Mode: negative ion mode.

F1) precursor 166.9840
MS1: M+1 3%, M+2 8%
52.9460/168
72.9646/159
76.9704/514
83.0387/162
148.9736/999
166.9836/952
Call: Composition C4H7O3S2-; not identified further. tR 17.4 min. Collision energy 77.
Ranked candidates for C4H8O3S2 [M-H]-: 0.05 2,3-bis(sulfanyl)oxolane-2,4-diol, OC1COC(O)(S)C1S; 0.05 CSS(=O)(=O)C=CCO (in silico); 0.90 something else

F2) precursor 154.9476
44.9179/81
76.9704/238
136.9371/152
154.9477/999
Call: Composition C2H3O4S2-; not identified further. tR 17.4 min. Collision energy 77.

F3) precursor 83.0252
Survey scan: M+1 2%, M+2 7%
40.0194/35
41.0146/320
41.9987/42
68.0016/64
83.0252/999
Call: Likely formula C3H4N2O ([M-H]-, ion C3H3N2O-). tR 17.5 min. Collision energy 77.
Ranked candidates for C3H4N2O [M-H]-: 0.31 N-cyanoacetamide, CC(=O)NC#N; 0.69 something else

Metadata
Mass spectrometer: Thermo Orbitrap Exploris 240
Run type: blank
Sample metadata: material: Bacterial cells
Study: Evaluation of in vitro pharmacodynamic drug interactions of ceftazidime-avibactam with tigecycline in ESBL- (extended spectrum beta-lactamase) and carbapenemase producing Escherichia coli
